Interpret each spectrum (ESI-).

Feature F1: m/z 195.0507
strong (>30%): 75.009 [C2H3O3- (loss of C4H8O4)] 89.024 [C3H5O3- (loss of C3H6O4)] 195.051 [C6H11O7- precursor]
medium (5-30%): 44.998 [CHO2- (loss of C5H10O5)] 59.014 [C2H3O2- (loss of C4H8O5)] 71.014 [C3H3O2- (loss of C3H8O5)] 80.965 96.960 99.009 [C4H3O3- (loss of C2H8O4)] 110.976 128.035 129.019 [C5H5O4- (loss of CH6O3)] 160.841 177.040 [C6H9O6- (loss of H2O)]
weak (<5%): 82.961 87.009 [C3H3O3- (loss of C3H8O4)] 149.045 [C5H9O5- (loss of CH2O2)] 159.030 [C6H7O5- (loss of 2 H2O)]
Assignment: Ion formula C6H11O7-; adduct and structure open. Elutes at 0.8 min. Collision energy 30.

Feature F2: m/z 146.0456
strong (>30%): 102.056 [C4H8NO2- (loss of CO2)] 128.035 [C5H6NO3- (loss of H2O)] 146.046 [C5H8NO4- precursor]
medium (5-30%): 74.025 [C2H4NO2- (loss of C3H4O2)] 116.035 [C4H6NO3- (loss of CH2O)]
weak (<5%): 72.045 84.045
Assignment: Ion formula C5H8NO4-; adduct and structure open. Class: Carboxylic acids and derivatives. Elutes at 0.8 min. Collision energy 30.

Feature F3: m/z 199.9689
strong (>30%): 74.007 [C2H4NS- (loss of CH2O5S)] 80.965 [HO3S- (loss of C3H5NO2S)] 136.007 [C3H6NO3S- (loss of O2S)] 199.969 [C3H6NO5S2- precursor]
medium (5-30%): 112.937 [HO3S2- (loss of C3H5NO2)] 120.012 [C3H6NO2S- (loss of SO3)]
weak (<5%): 132.030
Assignment: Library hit: Cysteine-S-sulfate; C3H7NO5S2; [M-H]-; C(N)(CSS(=O)(=O)O)C(=O)O. (Carboxylic acids and derivatives). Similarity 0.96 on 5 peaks. Elutes at 0.8 min. Collision energy 30.

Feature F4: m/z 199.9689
strong (>30%): 74.007 [C2H4NS- (loss of CH2O5S)] 80.965 [HO3S- (loss of C3H5NO2S)] 120.012 [C3H6NO2S- (loss of SO3)] 136.007 [C3H6NO3S- (loss of O2S)] 199.969 [C3H6NO5S2- precursor]
medium (5-30%): 112.937 [HO3S2- (loss of C3H5NO2)]
Assignment: C3H7NO5S2, seen as [M-H]-. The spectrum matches Cysteine-S-sulfate, NC(CSS(=O)(=O)O)C(=O)O (MSI level 2). Isomers are not excluded. Compound class: Carboxylic acids and derivatives. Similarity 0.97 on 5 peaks. Elutes at 0.8 min. Collision energy 30.

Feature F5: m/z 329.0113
strong (>30%): 112.937 [HO3S2-] 124.007 [C2H6NO3S-] 128.035 [C5H6NO3-] 171.077 [C7H11N2O3- (loss of CH2O5S2)] 199.969 [C3H6NO5S2- (loss of C5H7NO3)] 229.028 [C8H9N2O4S- (loss of H4O4S)] 249.054 [C8H13N2O5S- (loss of SO3)] 329.011 [C8H13N2O8S2- precursor]
medium (5-30%): 86.025 [C3H4NO2-] 120.012 [C3H6NO2S-] 125.072 [C6H9N2O-] 132.030 [C4H6NO4- (loss of C4H7NO4S2)] 166.017 [C4H8NO4S- (loss of C4H5NO4S)] 169.062 [C7H9N2O3- (loss of CH4O5S2)] 181.966 185.039 [C7H9N2O2S- (loss of CH4O6S)] 215.067 [C8H11N2O5- (loss of H2O3S2)] 231.044 [C8H11N2O4S- (loss of H2O4S)]
Assignment: C8H13N2O8S2-; most likely C8H14N2O8S2 as [M-H]-. No structure assigned. Class: Carboxylic acids and derivatives. Elutes at 0.8 min. Collision energy 30.
Ranked candidates for C8H14N2O8S2 [M-H]-: NC(CCC(=O)NC(CSS(=O)(=O)O)C(=O)O)C(=O)O (in silico) (0.22); NC(CSS(=O)(=O)O)C(=O)NC(CCC(=O)O)C(=O)O (0.03); not listed (0.75)

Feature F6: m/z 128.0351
strong (>30%): 128.035 [C5H6NO3- precursor]
medium (5-30%): 85.029 [C4H5O2- (loss of HNCO)]
weak (<5%): 41.998 [CNO- (loss of C4H6O2)] 44.998 [CHO2- (loss of C4H5NO)] 80.965 84.046 [C4H6NO- (loss of CO2)]
Assignment: Ion formula C5H6NO3-; adduct and structure open. May be an in-source fragment. Elutes at 0.8 min. Collision energy 30.

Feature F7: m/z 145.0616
strong (>30%): 102.056 [C4H8NO2- (loss of HNCO)] 127.051 [C5H7N2O2- (loss of H2O)] 128.035 [C5H6NO3- (loss of NH3)] 145.062 [C5H9N2O3- precursor]
medium (5-30%): 74.025 [C2H4NO2- glycinate] 84.045 [C4H6NO- (loss of CH3NO2)] 101.072 [C4H9N2O- (loss of CO2)] 109.041 [C5H5N2O- (loss of 2 H2O)] 116.035 [C4H6NO3- (loss of CH3N)]
weak (<5%): 41.998 88.040 101.024
Assignment: Putatively Glutamine (C5H10N2O3, [M-H]-): C(CC(N)=O)C(N)C(=O)O. Class: Organic acids and derivatives > Carboxylic acids and derivatives. Elutes at 0.8 min. Collision energy 30.

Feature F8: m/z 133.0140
strong (>30%): 115.003 [C4H3O4- (loss of H2O)] 133.014 [C4H5O5- precursor]
medium (5-30%): 71.014 [C3H3O2- (loss of CH2O3)] 72.993 [C2HO3- (loss of C2H4O2)] 89.024 [C3H5O3- (loss of CO2)]
weak (<5%): 43.019 [C2H3O- (loss of C2H2O4)] 87.009 [C3H3O3- (loss of CH2O2)] 116.007
Assignment: C4H6O5, seen as [M-H]-. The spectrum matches Malic acid, O=C(O)CC(O)C(=O)O (MSI level 2). A positional isomer or stereoisomer could give the same spectrum. (Organic acids and derivatives / Hydroxy acids and derivatives). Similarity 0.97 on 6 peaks. Elutes at 0.8 min. Collision energy 30.

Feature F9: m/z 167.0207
strong (>30%): 167.021 [C5H3N4O3- precursor]
medium (5-30%): 124.015 [C4H2N3O2- (loss of HNCO)]
weak (<5%): 41.998 [CNO- (loss of C4H3N3O2)] 96.020 [C3H2N3O- (loss of C2HNO2)] 97.004
Assignment: Ion formula C5H3N4O3-; adduct and structure open. Class: Imidazopyrimidines. Elutes at 0.8 min. Collision energy 30.

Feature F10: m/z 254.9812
strong (>30%): 175.025 [C6H7O6- (loss of SO3)]
medium (5-30%): 115.003 [C4H3O4- (loss of C2H4O5S)] 254.982 [C6H7O9S- precursor]
weak (<5%): 96.960 99.009
Assignment: C6H7O9S-; most likely C6H8O9S as [M-H]-. No structure assigned. Elutes at 0.8 min. Collision energy 30.
Ranked candidates for C6H8O9S [M-H]-: ascorbic acid 2-sulfate, O=C1OC(C(O)CO)C(O)=C1OS(=O)(=O)O (0.26); Ascorbic acid 3-sulfate, O=C1OC(C(O)CO)C(OS(=O)(=O)O)=C1O (0.08); not listed (0.66)

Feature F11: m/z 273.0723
strong (>30%): 124.007 126.003 184.061 [C8H10NO4- (loss of C2H3NO3)] 227.067 [C9H11N2O5- (loss of CH2O2)]
medium (5-30%): 96.960 110.976 128.035 [C5H6NO3- (loss of C5H7NO4)] 132.029 [C4H6NO4- (loss of C6H7NO3)] 145.062 [C5H9N2O3- (loss of C5H4O4)] 146.046 [C5H8NO4- (loss of C5H5NO3)] 168.028 193.035 [C6H9O7- (loss of C4H4N2)] 217.931 219.928 235.941 237.940 256.093
weak (<5%): 127.871
Assignment: Ion formula C10H13N2O7-; adduct and structure open. Elutes at 0.8 min. Collision energy 30.

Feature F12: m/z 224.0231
strong (>30%): 124.007 [C2H6NO3S- (loss of C4H4O3)]
medium (5-30%): 96.960 [HO4S- (loss of C6H9NO2)] 166.017 [C4H8NO4S- (loss of C2H2O2)] 224.024 [C6H10NO6S- precursor]
weak (<5%): 98.956 136.915
Assignment: Ion formula C6H10NO6S-; adduct and structure open. Elutes at 0.8 min. Collision energy 30.

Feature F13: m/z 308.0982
strong (>30%): 87.009 [C3H3O3-]
medium (5-30%): 80.965 98.061 [C5H8NO-] 110.976 124.007 128.035 146.046 170.046 [C7H8NO4- (loss of C4H10O5)]
weak (<5%): 61.988 89.024 [C3H5O3-] 90.939 101.024 [C4H5O3-] 111.020 119.035 [C4H7O4- (loss of C7H11NO5)] 172.062 181.966
Assignment: Level 3: C11H19NO9 | [M-H]- | N-acetylneuraminate or isomer | CC(=O)NC1C(O)CC(O)(C(=O)O)OC1C(O)C(O)CO Alternative with the same formula: Aceneuramic acid (CC(=O)NC(C(O)CC(=O)C(=O)O)C(O)C(O)C(O)CO). Compound class: Organooxygen compounds. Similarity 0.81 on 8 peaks. Elutes at 0.8 min. Collision energy 30.

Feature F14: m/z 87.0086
strong (>30%): 87.009 [C3H3O3- precursor]
medium (5-30%): 43.019 [C2H3O- (loss of CO2)]
weak (<5%): 41.003 [C2HO- (loss of CH2O2)] 61.890
Assignment: Ion formula C3H3O3-; adduct and structure open. Elutes at 0.8 min. Collision energy 30.

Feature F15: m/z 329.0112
strong (>30%): 112.937 [HO3S2-] 124.007 [C2H6NO3S-] 128.035 [C5H6NO3-] 171.077 [C7H11N2O3- (loss of CH2O5S2)] 181.966 199.969 [C3H6NO5S2- (loss of C5H7NO3)] 249.055 [C8H13N2O5S- (loss of SO3)] 329.011 [C8H13N2O8S2- precursor]
medium (5-30%): 96.960 [HO4S-] 120.012 [C3H6NO2S-] 125.072 [C6H9N2O-] 166.017 [C4H8NO4S- (loss of C4H5NO4S)] 169.062 [C7H9N2O3- (loss of CH4O5S2)] 185.039 [C7H9N2O2S- (loss of CH4O6S)] 203.049 [C7H11N2O3S- (loss of CH2O5S)] 215.067 [C8H11N2O5- (loss of H2O3S2)] 229.028 [C8H9N2O4S- (loss of H4O4S)] 231.044 [C8H11N2O4S- (loss of H2O4S)]
Assignment: C8H13N2O8S2-; most likely C8H14N2O8S2 as [M-H]-. No structure assigned. Class: Carboxylic acids and derivatives. Elutes at 0.7 min. Collision energy 30.
Ranked candidates for C8H14N2O8S2 [M-H]-: NC(CCC(=O)NC(CSS(=O)(=O)O)C(=O)O)C(=O)O (in silico) (0.22); NC(CSS(=O)(=O)O)C(=O)NC(CCC(=O)O)C(=O)O (0.03); not listed (0.75)

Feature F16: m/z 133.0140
strong (>30%): 115.003 [C4H3O4- (loss of H2O)] 133.014 [C4H5O5- precursor]
medium (5-30%): 71.014 [C3H3O2- (loss of CH2O3)] 72.993 [C2HO3- (loss of C2H4O2)] 89.024 [C3H5O3- (loss of CO2)]
weak (<5%): 43.019 [C2H3O- (loss of C2H2O4)] 87.009 [C3H3O3- (loss of CH2O2)] 116.007
Assignment: [M-H]- of Malic acid (C4H6O5); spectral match. C(C(=O)O)C(O)C(=O)O No standard was run, so an isomer is possible. Belongs to Organic acids and derivatives / Hydroxy acids and derivatives. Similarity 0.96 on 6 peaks. Elutes at 0.8 min. Collision energy 30.

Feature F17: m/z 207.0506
strong (>30%): 73.029 [C3H5O2- (loss of C4H6O5)] 80.965 124.007 161.045 [C6H9O5- (loss of CH2O2)]
medium (5-30%): 59.014 [C2H3O2- (loss of C5H8O5)] 75.009 [C2H3O3- (loss of C5H8O4)] 89.024 [C3H5O3- (loss of C4H6O4)] 94.925 101.941 127.870 131.036 133.050 [C5H9O4- (loss of C2H2O3)] 145.931 147.050 161.941
Assignment: Ion formula C7H11O7-; adduct and structure open. Elutes at 0.8 min. Collision energy 30.

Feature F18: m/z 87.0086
strong (>30%): 87.009 [C3H3O3- precursor]
medium (5-30%): 43.019 [C2H3O- (loss of CO2)]
weak (<5%): 41.003 [C2HO- (loss of CH2O2)] 68.947
Assignment: Ion formula C3H3O3-; adduct and structure open. Elutes at 0.8 min. Collision energy 30.

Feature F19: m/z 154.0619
strong (>30%): 154.062 [C6H8N3O2- precursor]
medium (5-30%): 80.965 93.046 [C5H5N2- (loss of CH3NO2)] 96.960 110.072 [C5H8N3- (loss of CO2)] 136.051 [C6H6N3O- (loss of H2O)] 137.035 [C6H5N2O2- (loss of NH3)]
weak (<5%): 41.998 [CNO- (loss of C5H8N2O)] 72.009 [C2H2NO2- (loss of C4H6N2)] 74.025 [C2H4NO2- (loss of C4H4N2)] 81.046 [C4H5N2- (loss of C2H3NO2)] 108.057 [C5H6N3- (loss of CH2O2)] 109.041 [C5H5N2O- (loss of CH3NO)] 111.020 [C4H3N2O2- (loss of C2H5N)] 118.040 [C6H4N3- (loss of 2 H2O)] 122.975 124.007
Assignment: Ion formula C6H8N3O2-; adduct and structure open. Class: Carboxylic acids and derivatives. Elutes at 0.8 min. Collision energy 30.

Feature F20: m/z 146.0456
strong (>30%): 102.056 [C4H8NO2- (loss of CO2)] 128.035 [C5H6NO3- (loss of H2O)] 146.046 [C5H8NO4- precursor]
medium (5-30%): 74.025 [C2H4NO2- (loss of C3H4O2)] 116.035 [C4H6NO3- (loss of CH2O)]
weak (<5%): 61.988 72.045 84.045 [C4H6NO- (loss of CH2O3)] 98.025
Assignment: Ion formula C5H8NO4-; adduct and structure open. Class: Carboxylic acids and derivatives. Elutes at 0.8 min. Collision energy 30.

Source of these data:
Organism: Mus musculus
Mass spectrometer: Thermo Orbitrap Exploris 120
Extract: 80% methanol-water
Dose: 0 mg/kg
Time: 8 weeks
Material: ileal contents
Treatment: saline control (gavage)
Strain: C57BL/6J
Data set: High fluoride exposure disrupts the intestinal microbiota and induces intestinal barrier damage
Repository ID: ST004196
